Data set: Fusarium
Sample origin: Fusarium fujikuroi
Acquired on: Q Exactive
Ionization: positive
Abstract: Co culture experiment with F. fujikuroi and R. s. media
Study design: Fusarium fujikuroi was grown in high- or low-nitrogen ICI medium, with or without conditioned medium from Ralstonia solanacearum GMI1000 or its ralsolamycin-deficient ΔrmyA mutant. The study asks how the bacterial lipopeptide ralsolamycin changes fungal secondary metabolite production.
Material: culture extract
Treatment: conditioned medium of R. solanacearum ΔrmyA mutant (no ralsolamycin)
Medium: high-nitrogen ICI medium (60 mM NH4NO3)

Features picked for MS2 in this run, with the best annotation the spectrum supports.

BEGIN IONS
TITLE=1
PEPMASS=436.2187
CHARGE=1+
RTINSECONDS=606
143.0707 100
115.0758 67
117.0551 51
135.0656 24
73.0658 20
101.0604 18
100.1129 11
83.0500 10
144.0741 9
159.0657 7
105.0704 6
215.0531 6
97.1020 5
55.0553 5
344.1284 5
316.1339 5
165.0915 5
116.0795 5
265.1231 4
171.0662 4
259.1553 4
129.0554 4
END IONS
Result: Ion C19H34NO10+, likely [M+NH4]+ of C19H30O10; structure open. (p = 0.92).
Fragment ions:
- 55.0553: C4H7+
- 73.0658: C4H9O+
- 83.0500: C5H7O+
- 97.1020: C7H13+
- 101.0604: C5H9O2+
- 105.0704: C8H9+
- 115.0758: C6H11O2+
- 117.0551: C5H9O3+
- 135.0656: C5H11O4+
- 159.0657: C7H11O4+
- 165.0915: C10H13O2+

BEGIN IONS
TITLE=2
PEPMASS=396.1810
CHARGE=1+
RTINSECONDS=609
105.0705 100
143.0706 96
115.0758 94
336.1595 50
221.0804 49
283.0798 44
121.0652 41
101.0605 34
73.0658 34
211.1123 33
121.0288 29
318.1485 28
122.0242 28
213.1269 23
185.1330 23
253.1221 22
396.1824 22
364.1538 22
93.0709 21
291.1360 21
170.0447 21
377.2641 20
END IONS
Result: Ion formula probably C23H26NO5+. (p = 0.56).
Fragment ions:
- 73.0658: C4H9O+
- 93.0709: C7H9+
- 101.0605: C5H9O2+
- 105.0705: C8H9+
- 115.0758: C6H11O2+
- 121.0288: C7H5O2+
- 121.0652: C8H9O+
- 122.0242: C6H4NO2+
- 170.0447: C7H8NO4+
- 185.1330: C14H17+
- 211.1123: C15H15O+
- 213.1269: C15H17O+
- 221.0804: C12H13O4+
- 253.1221: C17H17O2+
- 318.1485: C21H20NO2+ (loss of C2H6O3)
- 336.1595: C21H22NO3+ (loss of C2H4O2)
- 364.1538: C22H22NO4+ (loss of CH4O)
- 396.1824: C23H26NO5+ precursor

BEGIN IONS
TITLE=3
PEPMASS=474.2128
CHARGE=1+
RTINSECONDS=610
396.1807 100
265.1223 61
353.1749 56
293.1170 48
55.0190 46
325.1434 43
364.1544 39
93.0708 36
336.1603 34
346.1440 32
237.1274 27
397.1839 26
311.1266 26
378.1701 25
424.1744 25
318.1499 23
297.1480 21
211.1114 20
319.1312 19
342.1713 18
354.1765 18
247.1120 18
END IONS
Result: Ion C25H32NO8+, likely [M+H]+ of C25H31NO8; structure open. (p = 0.92).
Fragment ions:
- 55.0190: C3H3O+
- 93.0708: C7H9+
- 211.1114: C15H15O+
- 237.1274: C17H17O+
- 247.1120: C18H15O+
- 265.1223: C18H17O2+
- 293.1170: C19H17O3+
- 297.1480: C19H21O3+
- 325.1434: C20H21O4+
- 336.1603: C21H22NO3+
- 342.1713: C20H24NO4+
- 346.1440: C22H20NO3+
- 353.1749: C22H25O4+
- 364.1544: C22H22NO4+
- 378.1701: C23H24NO4+ (loss of C2H8O4)
- 396.1807: C23H26NO5+ (loss of C2H6O3)
- 424.1744: C24H26NO6+ (loss of CH6O2)

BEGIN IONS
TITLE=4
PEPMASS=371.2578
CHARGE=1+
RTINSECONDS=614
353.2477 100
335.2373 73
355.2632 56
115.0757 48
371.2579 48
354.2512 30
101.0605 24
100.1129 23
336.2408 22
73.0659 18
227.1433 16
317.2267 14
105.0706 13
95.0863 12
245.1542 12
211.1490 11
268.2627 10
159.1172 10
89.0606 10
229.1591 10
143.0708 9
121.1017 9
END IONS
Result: Ion formula C24H35O3+; adduct and structure open. (p = 1.00).
Fragment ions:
- 73.0659: C4H9O+
- 95.0863: C7H11+
- 101.0605: C5H9O2+
- 105.0706: C8H9+
- 115.0757: C6H11O2+
- 121.1017: C9H13+
- 159.1172: C12H15+
- 211.1490: C16H19+
- 227.1433: C16H19O+
- 229.1591: C16H21O+
- 245.1542: C16H21O2+
- 317.2267: C24H29+ (loss of 3 H2O)
- 335.2373: C24H31O+ (loss of 2 H2O)
- 353.2477: C24H33O2+ (loss of H2O)
- 371.2579: C24H35O3+ precursor

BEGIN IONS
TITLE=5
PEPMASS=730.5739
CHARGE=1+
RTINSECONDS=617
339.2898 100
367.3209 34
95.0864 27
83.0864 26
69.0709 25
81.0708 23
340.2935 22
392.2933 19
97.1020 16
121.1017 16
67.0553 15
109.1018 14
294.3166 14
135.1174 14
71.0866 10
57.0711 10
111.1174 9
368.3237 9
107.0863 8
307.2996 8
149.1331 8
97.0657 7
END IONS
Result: Ion formula C41H81NO7P+; adduct and structure open. (p = 1.00).
Fragment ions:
- 57.0711: C4H9+
- 67.0553: C5H7+
- 69.0709: C5H9+
- 71.0866: C5H11+
- 81.0708: C6H9+
- 83.0864: C6H11+
- 95.0864: C7H11+
- 97.0657: C6H9O+
- 97.1020: C7H13+
- 107.0863: C8H11+
- 109.1018: C8H13+
- 111.1174: C8H15+
- 121.1017: C9H13+
- 135.1174: C10H15+
- 149.1331: C11H17+
- 294.3166: C20H40N+
- 307.2996: C21H39O+
- 339.2898: C21H39O3+
- 367.3209: C23H43O3+
- 392.2933: C20H43NO4P+

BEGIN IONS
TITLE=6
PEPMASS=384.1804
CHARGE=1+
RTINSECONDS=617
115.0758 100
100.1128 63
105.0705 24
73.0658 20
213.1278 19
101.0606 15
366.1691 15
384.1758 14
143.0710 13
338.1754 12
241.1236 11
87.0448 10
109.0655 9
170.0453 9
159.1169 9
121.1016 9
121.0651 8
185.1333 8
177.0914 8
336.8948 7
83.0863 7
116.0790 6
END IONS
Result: Ion formula C22H26NO5+; adduct and structure open. (p = 1.00).
Fragment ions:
- 73.0658: C4H9O+
- 83.0863: C6H11+
- 87.0448: C4H7O2+
- 100.1128: C6H14N+
- 101.0606: C5H9O2+
- 105.0705: C8H9+
- 109.0655: C7H9O+
- 115.0758: C6H11O2+
- 121.0651: C8H9O+
- 121.1016: C9H13+
- 159.1169: C12H15+
- 170.0453: C7H8NO4+
- 177.0914: C11H13O2+
- 185.1333: C14H17+
- 213.1278: C15H17O+
- 241.1236: C16H17O2+
- 338.1754: C21H24NO3+ (loss of CH2O2)
- 366.1691: C22H24NO4+ (loss of H2O)

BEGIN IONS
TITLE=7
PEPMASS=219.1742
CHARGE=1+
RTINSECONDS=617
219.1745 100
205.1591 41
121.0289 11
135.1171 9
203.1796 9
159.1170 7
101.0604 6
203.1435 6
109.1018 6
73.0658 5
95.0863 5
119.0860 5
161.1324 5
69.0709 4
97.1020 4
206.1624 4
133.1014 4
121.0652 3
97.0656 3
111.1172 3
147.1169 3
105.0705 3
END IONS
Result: Ion formula C15H23O+; adduct and structure open. (p = 1.00).
Fragment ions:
- 69.0709: C5H9+
- 73.0658: C4H9O+
- 95.0863: C7H11+
- 97.0656: C6H9O+
- 97.1020: C7H13+
- 105.0705: C8H9+
- 109.1018: C8H13+
- 111.1172: C8H15+
- 119.0860: C9H11+
- 121.0652: C8H9O+ (loss of C7H14)
- 133.1014: C10H13+ (loss of C5H10O)
- 135.1171: C10H15+ (loss of C5H8O)
- 147.1169: C11H15+ (loss of C4H8O)
- 159.1170: C12H15+ (loss of C3H8O)
- 161.1324: C12H17+ (loss of C3H6O)
- 203.1435: C14H19O+ (loss of CH4)
- 205.1591: C14H21O+ (loss of CH2)
- 219.1745: C15H23O+ precursor
Possible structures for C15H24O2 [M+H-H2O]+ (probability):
- 2,6-di-tert-butyl-4-methoxyphenol, COc1cc(C(C)(C)C)c(O)c(C(C)(C)C)c1, p=12%
- 3,5-Di-tert-butyl-4-hydroxybenzyl alcohol, CC(C)(C)c1cc(CO)cc(C(C)(C)C)c1O, p=10%
- other, p=78%

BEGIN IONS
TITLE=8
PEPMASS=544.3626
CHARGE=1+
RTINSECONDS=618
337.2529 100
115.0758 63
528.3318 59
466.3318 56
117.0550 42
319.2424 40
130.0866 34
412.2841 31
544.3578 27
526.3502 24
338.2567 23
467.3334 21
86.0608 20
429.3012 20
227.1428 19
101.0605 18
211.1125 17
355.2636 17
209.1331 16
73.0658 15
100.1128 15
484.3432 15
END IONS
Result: Ion formula probably C32H50NO6+. (p = 0.56).
Fragment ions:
- 73.0658: C4H9O+
- 86.0608: C4H8NO+
- 100.1128: C6H14N+
- 101.0605: C5H9O2+
- 115.0758: C6H11O2+
- 117.0550: C5H9O3+
- 130.0866: C6H12NO2+
- 209.1331: C16H17+
- 211.1125: C15H15O+
- 227.1428: C16H19O+
- 319.2424: C24H31+
- 337.2529: C24H33O+
- 355.2636: C24H35O2+
- 429.3012: C27H41O4+
- 466.3318: C30H44NO3+ (loss of C2H6O3)
- 484.3432: C30H46NO4+ (loss of C2H4O2)
- 528.3318: C31H46NO6+ (loss of CH4)

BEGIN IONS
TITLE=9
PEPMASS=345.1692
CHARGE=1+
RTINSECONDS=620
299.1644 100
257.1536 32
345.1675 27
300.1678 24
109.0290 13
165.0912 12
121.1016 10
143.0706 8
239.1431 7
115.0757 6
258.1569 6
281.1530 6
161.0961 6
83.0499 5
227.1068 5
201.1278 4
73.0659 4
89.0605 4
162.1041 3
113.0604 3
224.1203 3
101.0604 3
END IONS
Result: Ion formula C20H25O5+; adduct and structure open. (p = 1.00).
Fragment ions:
- 73.0659: C4H9O+
- 83.0499: C5H7O+
- 109.0290: C6H5O2+
- 115.0757: C6H11O2+
- 121.1016: C9H13+
- 161.0961: C11H13O+
- 165.0912: C10H13O2+
- 201.1278: C14H17O+
- 227.1068: C15H15O2+
- 239.1431: C17H19O+
- 257.1536: C17H21O2+ (loss of C3H4O3)
- 281.1530: C19H21O2+ (loss of CH2O2 + H2O)
- 299.1644: C19H23O3+ (loss of CH2O2)
- 345.1675: C20H25O5+ precursor

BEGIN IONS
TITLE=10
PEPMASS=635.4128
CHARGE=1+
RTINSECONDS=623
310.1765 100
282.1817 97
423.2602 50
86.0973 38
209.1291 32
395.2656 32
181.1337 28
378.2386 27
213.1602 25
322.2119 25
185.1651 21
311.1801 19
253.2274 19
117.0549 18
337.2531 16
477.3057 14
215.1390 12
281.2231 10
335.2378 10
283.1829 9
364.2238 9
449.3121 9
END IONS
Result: Ion C32H55N6O7+, likely [M+H]+ of C32H54N6O7; structure open. (p = 0.91).
Fragment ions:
- 86.0973: C5H12N+
- 117.0549: C5H9O3+
- 181.1337: C10H17N2O+
- 185.1651: C10H21N2O+
- 209.1291: C11H17N2O2+
- 213.1602: C11H21N2O2+
- 215.1390: C10H19N2O3+
- 253.2274: C15H29N2O+
- 281.2231: C16H29N2O2+
- 282.1817: C14H24N3O3+
- 310.1765: C15H24N3O4+
- 335.2378: C24H31O+
- 337.2531: C24H33O+
- 364.2238: C19H30N3O4+
- 395.2656: C20H35N4O4+
- 477.3057: C20H41N6O7+

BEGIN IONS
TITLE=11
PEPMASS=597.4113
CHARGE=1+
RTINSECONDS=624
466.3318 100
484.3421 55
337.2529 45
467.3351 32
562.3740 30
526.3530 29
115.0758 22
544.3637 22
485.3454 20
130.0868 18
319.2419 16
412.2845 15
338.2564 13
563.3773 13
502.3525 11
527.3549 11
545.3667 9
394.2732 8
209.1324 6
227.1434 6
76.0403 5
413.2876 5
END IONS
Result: Ion C32H57N2O8+, likely [M+NH4]+ of C32H53NO8; structure open. (p = 0.94).
Fragment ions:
- 76.0403: C2H6NO2+
- 115.0758: C6H11O2+
- 130.0868: C6H12NO2+
- 209.1324: C16H17+
- 227.1434: C16H19O+
- 319.2419: C24H31+
- 412.2845: C23H40O6+•
- 466.3318: C30H44NO3+
- 484.3421: C30H46NO4+
- 502.3525: C30H48NO5+ (loss of C2H9NO3)
- 526.3530: C32H48NO5+ (loss of H9NO3)
- 544.3637: C32H50NO6+ (loss of 2 H2O + NH3)
- 562.3740: C32H52NO7+ (loss of H2O + NH3)

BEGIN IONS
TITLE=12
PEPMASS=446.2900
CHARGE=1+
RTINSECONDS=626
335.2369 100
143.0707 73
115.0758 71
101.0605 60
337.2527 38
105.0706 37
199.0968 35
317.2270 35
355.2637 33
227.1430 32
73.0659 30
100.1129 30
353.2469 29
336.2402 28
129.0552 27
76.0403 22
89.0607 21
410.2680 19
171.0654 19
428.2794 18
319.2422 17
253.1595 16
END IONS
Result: Ion formula probably C26H40NO5+. This ion alone may not settle the call. (p = 0.89).
Fragment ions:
- 73.0659: C4H9O+
- 76.0403: C2H6NO2+
- 100.1129: C6H14N+
- 101.0605: C5H9O2+
- 105.0706: C8H9+
- 115.0758: C6H11O2+
- 129.0552: C6H9O3+
- 171.0654: C8H11O4+
- 199.0968: C10H15O4+
- 227.1430: C16H19O+
- 253.1595: C18H21O+
- 317.2270: C24H29+
- 319.2422: C24H31+
- 335.2369: C24H31O+
- 337.2527: C24H33O+
- 353.2469: C24H33O2+ (loss of C2H7NO3)
- 355.2637: C24H35O2+ (loss of C2H5NO3)
- 410.2680: C26H36NO3+ (loss of 2 H2O)
- 428.2794: C26H38NO4+ (loss of H2O)

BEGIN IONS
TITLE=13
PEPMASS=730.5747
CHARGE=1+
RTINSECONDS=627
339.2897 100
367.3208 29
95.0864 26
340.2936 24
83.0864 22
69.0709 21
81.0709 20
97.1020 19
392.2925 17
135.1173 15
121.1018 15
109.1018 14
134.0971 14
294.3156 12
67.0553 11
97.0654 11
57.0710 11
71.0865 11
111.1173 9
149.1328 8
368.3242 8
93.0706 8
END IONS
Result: Ion formula C41H81NO7P+; adduct and structure open. Class: Glycerophospholipids. (p = 1.00).
Fragment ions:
- 57.0710: C4H9+
- 67.0553: C5H7+
- 69.0709: C5H9+
- 71.0865: C5H11+
- 81.0709: C6H9+
- 83.0864: C6H11+
- 93.0706: C7H9+
- 95.0864: C7H11+
- 97.0654: C6H9O+
- 97.1020: C7H13+
- 109.1018: C8H13+
- 111.1173: C8H15+
- 121.1018: C9H13+
- 134.0971: C9H12N+
- 135.1173: C10H15+
- 149.1328: C11H17+
- 294.3156: C20H40N+
- 339.2897: C21H39O3+
- 367.3208: C23H43O3+
- 392.2925: C20H43NO4P+

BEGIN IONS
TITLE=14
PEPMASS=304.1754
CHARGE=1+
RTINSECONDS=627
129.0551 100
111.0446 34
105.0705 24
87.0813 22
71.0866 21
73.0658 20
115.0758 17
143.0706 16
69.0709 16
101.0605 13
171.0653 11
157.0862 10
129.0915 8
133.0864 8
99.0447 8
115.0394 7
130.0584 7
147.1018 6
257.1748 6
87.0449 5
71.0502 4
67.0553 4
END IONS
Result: Ion C14H26NO6+, likely [M+NH4]+ of C14H22O6; structure open. (p = 0.90).
Fragment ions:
- 69.0709: C5H9+
- 71.0866: C5H11+
- 73.0658: C4H9O+
- 87.0449: C4H7O2+
- 87.0813: C5H11O+
- 99.0447: C5H7O2+
- 101.0605: C5H9O2+
- 105.0705: C8H9+
- 111.0446: C6H7O2+
- 115.0394: C5H7O3+
- 115.0758: C6H11O2+
- 129.0551: C6H9O3+
- 129.0915: C7H13O2+
- 133.0864: C6H13O3+
- 147.1018: C7H15O3+
- 157.0862: C8H13O3+
- 171.0653: C8H11O4+

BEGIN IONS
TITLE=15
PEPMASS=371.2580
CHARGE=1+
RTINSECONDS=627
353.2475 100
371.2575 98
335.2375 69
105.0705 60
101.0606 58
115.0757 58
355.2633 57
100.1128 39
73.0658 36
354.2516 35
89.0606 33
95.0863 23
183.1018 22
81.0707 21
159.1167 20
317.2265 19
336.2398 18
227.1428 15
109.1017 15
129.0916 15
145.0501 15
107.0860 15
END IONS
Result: Ion formula C24H35O3+; adduct and structure open. (p = 1.00).
Fragment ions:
- 73.0658: C4H9O+
- 81.0707: C6H9+
- 95.0863: C7H11+
- 101.0606: C5H9O2+
- 105.0705: C8H9+
- 107.0860: C8H11+
- 109.1017: C8H13+
- 115.0757: C6H11O2+
- 129.0916: C7H13O2+
- 159.1167: C12H15+
- 183.1018: C10H15O3+
- 227.1428: C16H19O+
- 317.2265: C24H29+ (loss of 3 H2O)
- 335.2375: C24H31O+ (loss of 2 H2O)
- 353.2475: C24H33O2+ (loss of H2O)
- 371.2575: C24H35O3+ precursor
Possible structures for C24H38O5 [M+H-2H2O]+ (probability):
- 7-Ketodeoxycholic acid, CC(CCC(=O)O)C1CCC2C3C(=O)CC4CC(O)CCC4(C)C3CC(O)C12C, p=24%
- CC(CCC(=O)O)C1CCC2C3C(=O)C(O)C4CC(O)CCC4(C)C3CCC12C, p=9%
- CC(CCC(=O)O)C1CCC2C3CC(O)C4CC(O)CCC4(C)C3CC(=O)C12C, p=4%
- CC(CCC(=O)O)C1CCC2C3CCC4CC(O)CC(=O)C4(C)C3CC(O)C12C, p=3%
- other, p=60%

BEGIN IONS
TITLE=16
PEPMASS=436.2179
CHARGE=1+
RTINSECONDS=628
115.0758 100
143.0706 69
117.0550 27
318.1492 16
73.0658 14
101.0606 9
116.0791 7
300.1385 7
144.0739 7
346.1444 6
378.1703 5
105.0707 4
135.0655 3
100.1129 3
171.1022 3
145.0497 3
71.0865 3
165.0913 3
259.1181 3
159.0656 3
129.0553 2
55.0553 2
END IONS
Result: Ion C19H34NO10+, likely [M+NH4]+ of C19H30O10; structure open. (p = 0.91).
Fragment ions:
- 73.0658: C4H9O+
- 101.0606: C5H9O2+
- 115.0758: C6H11O2+
- 117.0550: C5H9O3+
- 318.1492: C18H22O5+•

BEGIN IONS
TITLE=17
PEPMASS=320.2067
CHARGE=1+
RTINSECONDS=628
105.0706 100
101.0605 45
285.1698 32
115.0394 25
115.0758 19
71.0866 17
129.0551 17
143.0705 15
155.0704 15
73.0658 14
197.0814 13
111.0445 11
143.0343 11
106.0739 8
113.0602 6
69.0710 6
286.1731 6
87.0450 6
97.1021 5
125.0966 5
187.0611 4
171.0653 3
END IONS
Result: Ion C15H30NO6+, likely [M+NH4]+ of C15H26O6; structure open. (p = 0.97).
Fragment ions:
- 69.0710: C5H9+
- 71.0866: C5H11+
- 73.0658: C4H9O+
- 87.0450: C4H7O2+
- 97.1021: C7H13+
- 101.0605: C5H9O2+
- 105.0706: C8H9+
- 111.0445: C6H7O2+
- 113.0602: C6H9O2+
- 115.0394: C5H7O3+
- 115.0758: C6H11O2+
- 125.0966: C8H13O+
- 129.0551: C6H9O3+
- 143.0343: C6H7O4+
- 155.0704: C8H11O3+
- 285.1698: C15H25O5+ (loss of H2O + NH3)

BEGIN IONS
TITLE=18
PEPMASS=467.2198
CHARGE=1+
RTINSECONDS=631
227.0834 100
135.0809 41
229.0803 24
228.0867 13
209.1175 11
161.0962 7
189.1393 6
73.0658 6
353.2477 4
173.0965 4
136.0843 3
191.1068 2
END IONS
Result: Ion C25H36ClO6+, likely [M+H]+ of C25H35ClO6; structure open. (p = 0.96).
Fragment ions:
- 73.0658: C4H9O+
- 135.0809: C9H11O+
- 161.0962: C11H13O+
- 209.1175: C12H17O3+
- 227.0834: C12H16ClO2+
- 229.0803: C15H14Cl+
- 353.2477: C24H33O2+
Possible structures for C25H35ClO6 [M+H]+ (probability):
- CC(C)(c1ccc(OCC(O)CCl)cc1)c1ccc(OCC(O)COCCCCO)cc1, p=16%
- CCOCCOCC(O)COc1ccc(C(C)(C)c2ccc(OCC(O)CCl)cc2)cc1 (in silico), p=3%
- COCC(C)OCC(O)COc1ccc(C(C)(C)c2ccc(OCC(O)CCl)cc2)cc1 (in silico), p=3%
- other, p=78%

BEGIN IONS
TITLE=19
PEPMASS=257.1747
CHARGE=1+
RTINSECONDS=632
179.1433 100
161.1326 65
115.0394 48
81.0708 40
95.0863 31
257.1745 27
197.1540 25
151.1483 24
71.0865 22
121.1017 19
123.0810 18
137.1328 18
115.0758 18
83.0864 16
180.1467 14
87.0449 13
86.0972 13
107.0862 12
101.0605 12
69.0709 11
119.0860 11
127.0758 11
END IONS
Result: Ion C14H25O4+; neutral C14H24O4, RDBE 3; structure open.
Fragment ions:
- 69.0709: C5H9+
- 71.0865: C5H11+
- 81.0708: C6H9+
- 83.0864: C6H11+
- 87.0449: C4H7O2+
- 95.0863: C7H11+
- 101.0605: C5H9O2+
- 107.0862: C8H11+
- 115.0394: C5H7O3+
- 115.0758: C6H11O2+
- 119.0860: C9H11+
- 121.1017: C9H13+
- 123.0810: C8H11O+
- 127.0758: C7H11O2+
- 137.1328: C10H17+
- 151.1483: C11H19+
- 161.1326: C12H17+ (loss of C2H8O4)
- 179.1433: C12H19O+ (loss of C2H6O3)
- 197.1540: C12H21O2+ (loss of C2H4O2)
- 257.1745: C14H25O4+ precursor

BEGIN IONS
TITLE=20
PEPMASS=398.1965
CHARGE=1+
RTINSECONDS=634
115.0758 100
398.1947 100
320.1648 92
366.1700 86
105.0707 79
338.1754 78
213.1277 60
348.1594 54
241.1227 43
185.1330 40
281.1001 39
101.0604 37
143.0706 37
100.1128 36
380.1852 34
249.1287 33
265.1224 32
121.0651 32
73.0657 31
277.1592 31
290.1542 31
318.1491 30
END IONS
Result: Ion formula C23H28NO5+; adduct and structure open. (p = 0.99).
Fragment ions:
- 73.0657: C4H9O+
- 100.1128: C6H14N+
- 101.0604: C5H9O2+
- 105.0707: C8H9+
- 115.0758: C6H11O2+
- 121.0651: C8H9O+
- 185.1330: C14H17+
- 213.1277: C15H17O+
- 241.1227: C16H17O2+
- 249.1287: C18H17O+
- 265.1224: C18H17O2+
- 277.1592: C20H21O+
- 290.1542: C20H20NO+
- 318.1491: C21H20NO2+ (loss of C2H8O3)
- 320.1648: C21H22NO2+ (loss of C2H6O3)
- 338.1754: C21H24NO3+ (loss of C2H4O2)
- 348.1594: C22H22NO3+ (loss of CH6O2)
- 366.1700: C22H24NO4+ (loss of CH4O)
- 380.1852: C23H26NO4+ (loss of H2O)
- 398.1947: C23H28NO5+ precursor

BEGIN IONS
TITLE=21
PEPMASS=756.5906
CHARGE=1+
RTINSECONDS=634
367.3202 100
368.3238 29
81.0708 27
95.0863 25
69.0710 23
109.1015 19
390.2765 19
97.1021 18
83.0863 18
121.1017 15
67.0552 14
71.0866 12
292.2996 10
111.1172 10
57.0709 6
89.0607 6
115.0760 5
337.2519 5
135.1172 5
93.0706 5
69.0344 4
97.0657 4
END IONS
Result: Ion C43H83NO7P+, likely [M+H]+ of C43H82NO7P; structure open. (p = 0.98).
Fragment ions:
- 57.0709: C4H9+
- 67.0552: C5H7+
- 69.0344: C4H5O+
- 69.0710: C5H9+
- 71.0866: C5H11+
- 81.0708: C6H9+
- 83.0863: C6H11+
- 93.0706: C7H9+
- 95.0863: C7H11+
- 97.0657: C6H9O+
- 97.1021: C7H13+
- 109.1015: C8H13+
- 111.1172: C8H15+
- 115.0760: C6H11O2+
- 121.1017: C9H13+
- 135.1172: C10H15+
- 292.2996: C20H38N+
- 367.3202: C23H43O3+
- 390.2765: C20H41NO4P+

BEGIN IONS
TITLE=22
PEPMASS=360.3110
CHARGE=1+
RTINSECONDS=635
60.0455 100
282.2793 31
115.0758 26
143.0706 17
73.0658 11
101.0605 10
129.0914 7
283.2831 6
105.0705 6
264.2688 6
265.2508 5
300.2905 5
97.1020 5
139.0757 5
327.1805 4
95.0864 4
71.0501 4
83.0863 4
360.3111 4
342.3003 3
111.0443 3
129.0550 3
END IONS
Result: Ion formula C20H42NO4+; adduct and structure open. (p = 1.00).
Fragment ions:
- 60.0455: C2H6NO+
- 73.0658: C4H9O+
- 97.1020: C7H13+
- 101.0605: C5H9O2+
- 105.0705: C8H9+
- 115.0758: C6H11O2+
- 129.0914: C7H13O2+
- 139.0757: C8H11O2+
- 264.2688: C18H34N+ (loss of C2H8O4)
- 282.2793: C18H36NO+ (loss of C2H6O3)
- 300.2905: C18H38NO2+ (loss of C2H4O2)
- 360.3111: C20H42NO4+ precursor

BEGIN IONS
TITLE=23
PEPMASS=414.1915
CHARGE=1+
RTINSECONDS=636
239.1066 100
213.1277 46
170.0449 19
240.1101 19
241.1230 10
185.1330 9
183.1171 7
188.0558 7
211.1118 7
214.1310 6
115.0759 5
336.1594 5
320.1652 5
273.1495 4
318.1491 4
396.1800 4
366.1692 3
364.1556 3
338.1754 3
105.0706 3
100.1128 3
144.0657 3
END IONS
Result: Ion C23H28NO6+, likely [M+H]+ of C23H27NO6; structure open. (p = 0.95).
Fragment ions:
- 115.0759: C6H11O2+
- 170.0449: C7H8NO4+
- 183.1171: C14H15+
- 185.1330: C14H17+
- 188.0558: C7H10NO5+
- 211.1118: C15H15O+
- 213.1277: C15H17O+
- 239.1066: C16H15O2+
- 241.1230: C16H17O2+
- 273.1495: C17H21O3+
- 318.1491: C21H20NO2+ (loss of C2H8O4)
- 320.1652: C21H22NO2+ (loss of C2H6O4)
- 336.1594: C21H22NO3+ (loss of C2H6O3)

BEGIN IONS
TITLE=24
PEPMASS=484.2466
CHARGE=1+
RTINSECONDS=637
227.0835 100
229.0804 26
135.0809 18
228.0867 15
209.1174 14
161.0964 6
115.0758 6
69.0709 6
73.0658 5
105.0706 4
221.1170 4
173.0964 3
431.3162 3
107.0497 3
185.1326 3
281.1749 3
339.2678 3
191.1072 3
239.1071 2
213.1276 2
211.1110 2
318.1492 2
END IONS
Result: Ion C25H39ClNO6+, likely [M+NH4]+ of C25H35ClO6; structure open. Class: Benzene and substituted derivatives. (p = 0.91).
Fragment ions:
- 69.0709: C5H9+
- 73.0658: C4H9O+
- 105.0706: C8H9+
- 115.0758: C6H11O2+
- 135.0809: C9H11O+
- 161.0964: C11H13O+
- 209.1174: C12H17O3+
- 227.0835: C12H16ClO2+
Possible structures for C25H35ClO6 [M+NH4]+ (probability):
- CC(C)(c1ccc(OCC(O)CCl)cc1)c1ccc(OCC(O)COCCCCO)cc1, p=26%
- COCC(C)OCC(O)COc1ccc(C(C)(C)c2ccc(OCC(O)CCl)cc2)cc1 (in silico), p=13%
- other, p=61%

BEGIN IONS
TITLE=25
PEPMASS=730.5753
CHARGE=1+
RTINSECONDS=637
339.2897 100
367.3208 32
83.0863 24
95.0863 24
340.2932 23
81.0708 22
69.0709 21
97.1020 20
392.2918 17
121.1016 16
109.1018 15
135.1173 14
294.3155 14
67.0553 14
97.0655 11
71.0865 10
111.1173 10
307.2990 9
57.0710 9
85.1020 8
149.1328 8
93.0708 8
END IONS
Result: Ion formula C41H81NO7P+; adduct and structure open. (p = 1.00).
Fragment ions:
- 57.0710: C4H9+
- 67.0553: C5H7+
- 69.0709: C5H9+
- 71.0865: C5H11+
- 81.0708: C6H9+
- 83.0863: C6H11+
- 85.1020: C6H13+
- 93.0708: C7H9+
- 95.0863: C7H11+
- 97.0655: C6H9O+
- 97.1020: C7H13+
- 109.1018: C8H13+
- 111.1173: C8H15+
- 121.1016: C9H13+
- 135.1173: C10H15+
- 149.1328: C11H17+
- 294.3155: C20H40N+
- 307.2990: C21H39O+
- 339.2897: C21H39O3+
- 367.3208: C23H43O3+
- 392.2918: C20H43NO4P+
